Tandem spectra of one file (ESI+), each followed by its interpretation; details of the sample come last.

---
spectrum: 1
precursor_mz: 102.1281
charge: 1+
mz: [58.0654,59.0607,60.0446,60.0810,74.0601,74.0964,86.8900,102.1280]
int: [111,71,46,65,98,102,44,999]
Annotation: Ion formula C6H16N+; adduct and structure open. Likely class: Organonitrogen compounds. Retention 24.0 min. Energy setting: 40.
Peaks:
- 58.0654 C3H8N+
- 60.0810 C3H10N+
- 74.0964 C4H12N+
- 102.1280 C6H16N+ (precursor)

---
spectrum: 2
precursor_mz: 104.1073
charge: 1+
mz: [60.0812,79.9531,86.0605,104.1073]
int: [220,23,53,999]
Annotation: Ion formula C5H14NO+; adduct and structure open. Retention 24.0 min. Energy setting: 40.
Peaks:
- 60.0812 C3H10N+
- 104.1073 C5H14NO+ (precursor)

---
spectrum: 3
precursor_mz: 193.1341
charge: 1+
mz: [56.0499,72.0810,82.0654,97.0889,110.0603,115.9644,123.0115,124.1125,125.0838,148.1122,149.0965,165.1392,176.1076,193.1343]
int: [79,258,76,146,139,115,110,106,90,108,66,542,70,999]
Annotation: Ion formula C11H17N2O+; adduct and structure open. Retention 23.9 min. Energy setting: 40.
Peaks:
- 56.0499 C3H6N+
- 72.0810 C4H10N+
- 82.0654 C5H8N+
- 110.0603 C6H8NO+
- 124.1125 C8H14N+
- 148.1122 C10H14N+
- 149.0965 C10H13O+
- 165.1392 C10H17N2+
- 176.1076 C11H14NO+
- 193.1343 C11H17N2O+ (precursor)

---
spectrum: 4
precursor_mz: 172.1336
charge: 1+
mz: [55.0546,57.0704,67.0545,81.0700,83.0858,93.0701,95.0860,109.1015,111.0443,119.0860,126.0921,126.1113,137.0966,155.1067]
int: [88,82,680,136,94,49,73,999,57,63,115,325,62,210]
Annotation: Ion formula C9H18NO2+; adduct and structure open. Retention 24.0 min. Energy setting: 40.
Peaks:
- 55.0546 C4H7+
- 57.0704 C4H9+
- 67.0545 C5H7+
- 81.0700 C6H9+
- 83.0858 C6H11+
- 93.0701 C7H9+
- 95.0860 C7H11+
- 109.1015 C8H13+
- 119.0860 C9H11+
- 137.0966 C9H13O+
- 155.1067 C9H15O2+

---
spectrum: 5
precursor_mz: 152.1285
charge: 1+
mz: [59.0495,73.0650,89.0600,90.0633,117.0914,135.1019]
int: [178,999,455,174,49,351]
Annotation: C6H18NO3+; most likely C6H14O3 as [M+NH4]+. No structure assigned. Retention 24.1 min. Energy setting: 40.
Peaks:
- 59.0495 C3H7O+
- 73.0650 C4H9O+
- 89.0600 C4H9O2+
- 117.0914 C6H13O2+
- 135.1019 C6H15O3+
Ranked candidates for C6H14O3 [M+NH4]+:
- 2-(2-Ethoxyethoxy)ethanol, CCOCCOCCO (0.60)
- not listed (0.40)

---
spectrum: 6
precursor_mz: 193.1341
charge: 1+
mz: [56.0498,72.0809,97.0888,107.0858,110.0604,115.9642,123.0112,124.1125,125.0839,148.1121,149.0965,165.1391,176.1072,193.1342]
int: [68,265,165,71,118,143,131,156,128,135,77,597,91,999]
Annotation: Ion formula C11H17N2O+; adduct and structure open. Retention 24.1 min. Energy setting: 40.
Peaks:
- 56.0498 C3H6N+
- 72.0809 C4H10N+
- 107.0858 C8H11+
- 110.0604 C6H8NO+
- 124.1125 C8H14N+
- 148.1121 C10H14N+
- 149.0965 C10H13O+
- 165.1391 C10H17N2+
- 176.1072 C11H14NO+
- 193.1342 C11H17N2O+ (precursor)

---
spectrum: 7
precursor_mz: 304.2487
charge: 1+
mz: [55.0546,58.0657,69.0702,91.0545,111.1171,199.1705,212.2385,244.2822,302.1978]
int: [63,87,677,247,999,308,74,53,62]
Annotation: Ion formula C16H34NO4+; adduct and structure open. Likely class: Carboxylic acids and derivatives. Retention 24.1 min. Energy setting: 40.
Peaks:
- 55.0546 C4H7+
- 69.0702 C5H9+
- 91.0545 C7H7+
- 111.1171 C8H15+
- 199.1705 C12H23O2+
- 212.2385 C14H30N+

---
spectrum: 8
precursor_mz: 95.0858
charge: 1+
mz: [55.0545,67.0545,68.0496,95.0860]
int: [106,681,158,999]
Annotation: Ion formula C7H11+; adduct and structure open. Retention 24.0 min. Energy setting: 40.
Peaks:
- 55.0545 C4H7+
- 67.0545 C5H7+
- 95.0860 C7H11+ (precursor)

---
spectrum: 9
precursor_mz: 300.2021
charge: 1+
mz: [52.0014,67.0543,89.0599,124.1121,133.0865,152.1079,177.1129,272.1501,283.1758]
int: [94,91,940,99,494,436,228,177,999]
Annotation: Ion formula C12H30NO7+; adduct and structure open. Retention 24.1 min. Energy setting: 40.
Peaks:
- 67.0543 C5H7+
- 89.0599 C4H9O2+
- 133.0865 C6H13O3+
- 152.1079 C9H14NO+
- 283.1758 C12H27O7+

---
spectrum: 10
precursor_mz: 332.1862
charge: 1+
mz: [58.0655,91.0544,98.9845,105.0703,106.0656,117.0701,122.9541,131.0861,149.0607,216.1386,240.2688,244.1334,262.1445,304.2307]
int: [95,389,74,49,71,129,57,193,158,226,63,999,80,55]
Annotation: Ion formula C19H26NO4+; adduct and structure open. Retention 24.1 min. Energy setting: 40.
Peaks:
- 58.0655 C3H8N+
- 91.0544 C7H7+
- 105.0703 C8H9+
- 106.0656 C7H8N+
- 117.0701 C9H9+
- 131.0861 C10H11+
- 149.0607 C9H9O2+
- 216.1386 C14H18NO+
- 244.1334 C15H18NO2+
- 262.1445 C15H20NO3+

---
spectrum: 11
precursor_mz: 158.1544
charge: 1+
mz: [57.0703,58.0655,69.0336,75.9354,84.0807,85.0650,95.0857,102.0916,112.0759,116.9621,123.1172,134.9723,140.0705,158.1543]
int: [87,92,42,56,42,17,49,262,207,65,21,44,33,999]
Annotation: Ion formula C9H20NO+; adduct and structure open. Retention 24.1 min. Energy setting: 40.
Peaks:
- 57.0703 C4H9+
- 58.0655 C3H8N+
- 69.0336 C4H5O+
- 84.0807 C5H10N+
- 85.0650 C5H9O+
- 95.0857 C7H11+
- 102.0916 C5H12NO+
- 123.1172 C9H15+
- 158.1543 C9H20NO+ (precursor)

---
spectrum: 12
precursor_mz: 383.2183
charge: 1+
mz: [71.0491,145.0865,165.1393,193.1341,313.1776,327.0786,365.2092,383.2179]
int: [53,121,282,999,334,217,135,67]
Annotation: Best formula C19H30N2O6 as [M+H]+; not identified further. Retention 24.0 min. Energy setting: 40.
Peaks:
- 71.0491 C4H7O+
- 145.0865 C7H13O3+
- 165.1393 C10H17N2+
- 193.1341 C11H17N2O+
- 313.1776 C15H25N2O5+
- 365.2092 C19H29N2O5+
- 383.2179 C19H31N2O6+ (precursor)

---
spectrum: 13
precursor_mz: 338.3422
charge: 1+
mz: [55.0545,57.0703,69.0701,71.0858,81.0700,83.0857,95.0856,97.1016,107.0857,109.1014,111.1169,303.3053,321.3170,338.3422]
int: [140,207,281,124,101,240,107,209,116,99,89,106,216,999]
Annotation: Lipid FA 22:1 amide (C22H43NO, [M+H]+), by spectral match. (fatty acid amide). Retention 24.1 min. Energy setting: 40.
Peaks:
- 55.0545 C4H7+
- 57.0703 C4H9+
- 69.0701 C5H9+
- 71.0858 C5H11+
- 81.0700 C6H9+
- 83.0857 C6H11+
- 95.0856 C7H11+
- 97.1016 C7H13+
- 107.0857 C8H11+
- 109.1014 C8H13+
- 111.1169 C8H15+
- 303.3053 C22H39+
- 321.3170 C22H41O+
- 338.3422 C22H44NO+ (precursor)

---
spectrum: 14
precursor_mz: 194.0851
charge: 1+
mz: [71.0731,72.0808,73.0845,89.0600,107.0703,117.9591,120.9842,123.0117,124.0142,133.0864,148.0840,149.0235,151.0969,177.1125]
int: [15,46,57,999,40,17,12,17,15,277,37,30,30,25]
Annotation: Ion formula C7H16NO3S+; adduct and structure open. Retention 24.0 min. Energy setting: 40.
Peaks:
- 72.0808 C4H10N+
- 89.0600 C4H9O2+
- 107.0703 C4H11O3+
- 133.0864 C6H13O3+

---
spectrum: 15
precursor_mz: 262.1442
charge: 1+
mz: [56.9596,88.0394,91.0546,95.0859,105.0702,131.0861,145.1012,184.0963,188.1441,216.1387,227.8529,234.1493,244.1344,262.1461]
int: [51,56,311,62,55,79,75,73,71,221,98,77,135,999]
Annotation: C15H20NO3+; most likely C15H19NO3 as [M+H]+. No structure assigned. Retention 24.1 min. Energy setting: 40.
Peaks:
- 88.0394 C3H6NO2+
- 91.0546 C7H7+
- 95.0859 C7H11+
- 105.0702 C8H9+
- 131.0861 C10H11+
- 145.1012 C11H13+
- 188.1441 C13H18N+
- 216.1387 C14H18NO+
- 234.1493 C14H20NO2+
- 244.1344 C15H18NO2+
- 262.1461 C15H20NO3+ (precursor)

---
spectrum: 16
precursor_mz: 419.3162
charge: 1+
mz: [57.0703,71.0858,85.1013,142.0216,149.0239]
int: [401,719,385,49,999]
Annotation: Ion formula C26H43O4+; adduct and structure open. Retention 24.1 min. Energy setting: 40.
Peaks:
- 57.0703 C4H9+
- 71.0858 C5H11+
- 85.1013 C6H13+
- 149.0239 C8H5O3+

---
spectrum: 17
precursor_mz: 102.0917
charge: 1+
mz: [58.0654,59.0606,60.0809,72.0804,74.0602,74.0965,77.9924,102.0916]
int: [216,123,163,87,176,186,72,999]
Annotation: Ion formula C5H12NO+; adduct and structure open. Retention 24.1 min. Energy setting: 40.
Peaks:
- 58.0654 C3H8N+
- 60.0809 C3H10N+
- 72.0804 C4H10N+
- 74.0602 C3H8NO+
- 74.0965 C4H12N+
- 102.0916 C5H12NO+ (precursor)

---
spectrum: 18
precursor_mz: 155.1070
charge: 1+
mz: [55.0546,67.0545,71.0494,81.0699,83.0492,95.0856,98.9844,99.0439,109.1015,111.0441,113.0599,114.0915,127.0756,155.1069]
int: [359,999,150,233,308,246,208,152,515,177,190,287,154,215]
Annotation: Ion formula C9H15O2+; adduct and structure open. Retention 24.0 min. Energy setting: 40.
Peaks:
- 55.0546 C4H7+
- 67.0545 C5H7+
- 71.0494 C4H7O+
- 81.0699 C6H9+
- 83.0492 C5H7O+
- 95.0856 C7H11+
- 99.0439 C5H7O2+
- 109.1015 C8H13+
- 111.0441 C6H7O2+
- 113.0599 C6H9O2+
- 127.0756 C7H11O2+
- 155.1069 C9H15O2+ (precursor)

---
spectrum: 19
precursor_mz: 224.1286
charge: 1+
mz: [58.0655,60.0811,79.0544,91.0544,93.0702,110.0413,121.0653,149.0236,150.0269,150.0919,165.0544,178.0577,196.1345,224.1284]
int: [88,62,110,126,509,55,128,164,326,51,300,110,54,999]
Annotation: Ion formula C12H18NO3+; adduct and structure open. Retention 24.1 min. Energy setting: 40.
Peaks:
- 58.0655 C3H8N+
- 60.0811 C3H10N+
- 79.0544 C6H7+
- 91.0544 C7H7+
- 93.0702 C7H9+
- 121.0653 C8H9O+
- 150.0919 C9H12NO+
- 165.0544 C9H9O3+
- 196.1345 C11H18NO2+
- 224.1284 C12H18NO3+ (precursor)
Ranked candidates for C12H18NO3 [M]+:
- tyrosine betaine, C[N+](C)(C)C(Cc1ccc(O)cc1)C(=O)O (0.10)
- C[N+](C)(C)CC(OC(=O)O)c1ccccc1 (in silico) (0.05)
- not listed (0.85)

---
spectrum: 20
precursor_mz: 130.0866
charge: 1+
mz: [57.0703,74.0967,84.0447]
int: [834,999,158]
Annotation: C6H12NO2+; most likely C6H11NO2 as [M+H]+. No structure assigned. Retention 24.0 min. Energy setting: 40.
Peaks:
- 57.0703 C4H9+
- 74.0967 C4H12N+
- 84.0447 C4H6NO+
Ranked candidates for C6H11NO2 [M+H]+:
- Pipecolic acid, O=C(O)C1CCCCN1 (0.38)
- N-(2-methylpropyl)-2-oxoacetamide, CC(C)CNC(=O)C=O (0.04)
- not listed (0.58)

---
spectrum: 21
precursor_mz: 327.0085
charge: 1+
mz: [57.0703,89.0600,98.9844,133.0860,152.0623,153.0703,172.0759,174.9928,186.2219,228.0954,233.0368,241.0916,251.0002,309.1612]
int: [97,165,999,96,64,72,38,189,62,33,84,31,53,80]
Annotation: Ion formula C9H19Cl3O4P+; adduct and structure open. Retention 24.0 min. Energy setting: 40.
Peaks:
- 57.0703 C4H9+
Ranked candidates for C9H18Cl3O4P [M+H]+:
- Tris(1-chloro-2-propyl)phosphate, CC(CCl)OP(=O)(OC(C)CCl)OC(C)CCl (0.28)
- bis(1-chloropropan-2-yl) 2-chloropropyl phosphate, CC(Cl)COP(=O)(OC(C)CCl)OC(C)CCl (0.05)
- Tris(2-chloropropyl) phosphate, CC(Cl)COP(=O)(OCC(C)Cl)OCC(C)Cl (0.04)
- not listed (0.63)

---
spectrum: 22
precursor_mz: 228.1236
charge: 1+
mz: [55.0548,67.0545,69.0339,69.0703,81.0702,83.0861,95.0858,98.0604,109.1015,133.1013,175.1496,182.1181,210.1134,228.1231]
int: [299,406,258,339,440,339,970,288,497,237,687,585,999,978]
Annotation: Ion formula C11H18NO4+; adduct and structure open. Retention 24.1 min. Energy setting: 40.
Peaks:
- 55.0548 C4H7+
- 67.0545 C5H7+
- 69.0339 C4H5O+
- 69.0703 C5H9+
- 81.0702 C6H9+
- 83.0861 C6H11+
- 95.0858 C7H11+
- 98.0604 C5H8NO+
- 109.1015 C8H13+
- 133.1013 C10H13+
- 182.1181 C10H16NO2+
- 210.1134 C11H16NO3+
- 228.1231 C11H18NO4+ (precursor)

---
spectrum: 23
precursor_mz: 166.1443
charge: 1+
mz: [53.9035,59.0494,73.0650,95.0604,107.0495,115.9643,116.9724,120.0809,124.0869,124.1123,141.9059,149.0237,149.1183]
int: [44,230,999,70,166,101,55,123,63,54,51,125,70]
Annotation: C7H20NO3+; most likely C7H16O3 as [M+NH4]+. No structure assigned. Likely class: Organooxygen compounds. Retention 24.0 min. Energy setting: 40.
Peaks:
- 59.0494 C3H7O+
- 73.0650 C4H9O+
- 149.1183 C7H17O3+
Ranked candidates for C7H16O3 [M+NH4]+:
- 1-(1-methoxypropan-2-yloxy)propan-2-ol, COCC(C)OCC(C)O (0.14)
- 1-(2-methoxypropoxy)propan-2-ol, COC(C)COCC(C)O (0.04)
- 2-(1-methoxypropan-2-yloxy)propan-1-ol, COCC(C)OC(C)CO (0.04)
- 1-ethoxy-2-(2-methoxyethoxy)ethane, CCOCCOCCOC (0.03)
- not listed (0.75)

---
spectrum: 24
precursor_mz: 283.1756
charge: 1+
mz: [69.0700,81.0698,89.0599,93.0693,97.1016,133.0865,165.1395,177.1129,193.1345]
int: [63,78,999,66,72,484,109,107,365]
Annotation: Best structure, with high confidence: Hexaethylene glycol, OCCOCCOCCOCCOCCOCCO (C12H26O7, [M+H]+). Likely class: Organooxygen compounds. Retention 24.0 min. Energy setting: 40.
Peaks:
- 69.0700 C5H9+
- 81.0698 C6H9+
- 89.0599 C4H9O2+ (piece *CCOCCO)
- 93.0693 C7H9+
- 97.1016 C7H13+
- 133.0865 C6H13O3+ (piece *CCOCCOCCO)
- 177.1129 C8H17O4+ (piece *CCOCCOCCOCCO)
Ranked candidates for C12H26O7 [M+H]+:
- Hexaethylene glycol, OCCOCCOCCOCCOCCOCCO (0.98)
- not listed (0.02)

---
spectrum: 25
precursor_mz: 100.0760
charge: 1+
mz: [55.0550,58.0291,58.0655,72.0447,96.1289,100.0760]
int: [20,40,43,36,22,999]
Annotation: Ion formula C5H10NO+; adduct and structure open. Retention 24.0 min. Energy setting: 40.
Peaks:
- 55.0550 C4H7+
- 58.0291 C2H4NO+
- 58.0655 C3H8N+
- 72.0447 C3H6NO+
- 100.0760 C5H10NO+ (precursor)

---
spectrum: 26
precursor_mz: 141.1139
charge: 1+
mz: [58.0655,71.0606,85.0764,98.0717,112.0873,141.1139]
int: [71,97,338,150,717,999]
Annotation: Neutral formula C6H12N4 ([M+H]+); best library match Methenamine, SMILES C1N2CN3CN1CN(C2)C3. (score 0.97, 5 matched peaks). Retention 24.0 min. Energy setting: 40.
Peaks:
- 58.0655 C3H8N+
- 71.0606 C3H7N2+
- 85.0764 C4H9N2+
- 98.0717 C4H8N3+
- 112.0873 C5H10N3+
- 141.1139 C6H13N4+ (precursor)

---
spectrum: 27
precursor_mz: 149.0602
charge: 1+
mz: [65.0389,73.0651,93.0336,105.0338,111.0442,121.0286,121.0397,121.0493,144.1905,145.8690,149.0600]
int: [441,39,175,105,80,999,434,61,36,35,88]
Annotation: Ion formula C9H9O2+; adduct and structure open. Retention 24.1 min. Energy setting: 40.
Peaks:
- 65.0389 C5H5+
- 93.0336 C6H5O+
- 105.0338 C7H5O+
- 111.0442 C6H7O2+
- 121.0286 C7H5O2+
- 149.0600 C9H9O2+ (precursor)
Ranked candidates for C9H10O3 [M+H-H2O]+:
- Ethyl salicylate, CCOC(=O)c1ccccc1O (0.11)
- 2-Ethoxybenzoic acid, CCOc1ccccc1C(=O)O (0.03)
- not listed (0.86)

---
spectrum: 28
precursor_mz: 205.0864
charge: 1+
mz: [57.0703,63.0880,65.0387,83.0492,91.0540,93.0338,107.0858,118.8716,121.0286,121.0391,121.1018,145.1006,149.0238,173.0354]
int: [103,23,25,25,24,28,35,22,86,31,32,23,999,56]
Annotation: Ion formula C12H13O3+; adduct and structure open. Likely class: Benzene and substituted derivatives. Retention 24.0 min. Energy setting: 40.
Peaks:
- 57.0703 C4H9+
- 121.0286 C7H5O2+
- 149.0238 C8H5O3+

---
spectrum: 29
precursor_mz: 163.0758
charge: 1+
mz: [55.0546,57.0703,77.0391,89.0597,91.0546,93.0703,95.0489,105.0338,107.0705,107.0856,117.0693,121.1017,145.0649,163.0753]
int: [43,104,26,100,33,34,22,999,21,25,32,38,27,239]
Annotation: Ion formula C10H11O2+; adduct and structure open. Retention 24.0 min. Energy setting: 40.
Peaks:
- 55.0546 C4H7+
- 105.0338 C7H5O+
- 163.0753 C10H11O2+ (precursor)
Ranked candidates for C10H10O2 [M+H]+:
- Benzoylacetone, CC(=O)CC(=O)c1ccccc1 (0.48)
- Allyl benzoate, C=CCOC(=O)c1ccccc1 (0.10)
- not listed (0.42)

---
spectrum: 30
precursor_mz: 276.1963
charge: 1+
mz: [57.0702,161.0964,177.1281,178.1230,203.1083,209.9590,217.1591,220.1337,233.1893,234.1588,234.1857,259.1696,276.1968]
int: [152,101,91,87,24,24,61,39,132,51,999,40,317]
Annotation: Ion formula C17H26NO2+; adduct and structure open. Retention 24.0 min. Energy setting: 40.
Peaks:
- 57.0702 C4H9+
- 161.0964 C11H13O+
- 177.1281 C12H17O+
- 178.1230 C11H16NO+
- 217.1591 C15H21O+
- 234.1857 C15H24NO+
- 259.1696 C17H23O2+
- 276.1968 C17H26NO2+ (precursor)
Ranked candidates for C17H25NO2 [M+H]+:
- CC(C)(C)c1cc(C2CC(=O)N2)cc(C(C)(C)C)c1O (in silico) (0.10)
- 3-(3,5-ditert-butyl-2-hydroxyphenyl)prop-2-enamide, CC(C)(C)c1cc(C=CC(N)=O)c(O)c(C(C)(C)C)c1 (0.03)
- not listed (0.87)

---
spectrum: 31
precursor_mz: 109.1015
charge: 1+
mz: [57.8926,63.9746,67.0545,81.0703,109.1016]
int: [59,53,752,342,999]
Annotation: Ion formula C8H13+; adduct and structure open. Retention 24.0 min. Energy setting: 40.
Peaks:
- 67.0545 C5H7+
- 81.0703 C6H9+
- 109.1016 C8H13+ (precursor)

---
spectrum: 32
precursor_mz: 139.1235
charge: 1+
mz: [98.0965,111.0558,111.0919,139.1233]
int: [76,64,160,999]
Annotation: Ion formula C8H15N2+; adduct and structure open. Retention 24.1 min. Energy setting: 40.
Peaks:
- 98.0965 C6H12N+
- 111.0919 C6H11N2+
- 139.1233 C8H15N2+ (precursor)

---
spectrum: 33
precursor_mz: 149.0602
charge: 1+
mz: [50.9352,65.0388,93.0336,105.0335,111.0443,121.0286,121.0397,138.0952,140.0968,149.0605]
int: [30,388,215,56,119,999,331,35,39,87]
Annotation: Ion formula C9H9O2+; adduct and structure open. Retention 23.9 min. Energy setting: 40.
Peaks:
- 65.0388 C5H5+
- 93.0336 C6H5O+
- 105.0335 C7H5O+
- 111.0443 C6H7O2+
- 121.0286 C7H5O2+
- 149.0605 C9H9O2+ (precursor)
Ranked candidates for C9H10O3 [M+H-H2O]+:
- Ethyl salicylate, CCOC(=O)c1ccccc1O (0.23)
- 2-Ethoxybenzoic acid, CCOc1ccccc1C(=O)O (0.03)
- not listed (0.74)

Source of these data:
Instrument: Thermo Q Exactive HF-X Orbitrap
Study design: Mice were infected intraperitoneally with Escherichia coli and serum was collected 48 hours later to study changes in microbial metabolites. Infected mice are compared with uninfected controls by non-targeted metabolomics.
Method: positive ion data-dependent MS/MS
Run type: pooled QC
This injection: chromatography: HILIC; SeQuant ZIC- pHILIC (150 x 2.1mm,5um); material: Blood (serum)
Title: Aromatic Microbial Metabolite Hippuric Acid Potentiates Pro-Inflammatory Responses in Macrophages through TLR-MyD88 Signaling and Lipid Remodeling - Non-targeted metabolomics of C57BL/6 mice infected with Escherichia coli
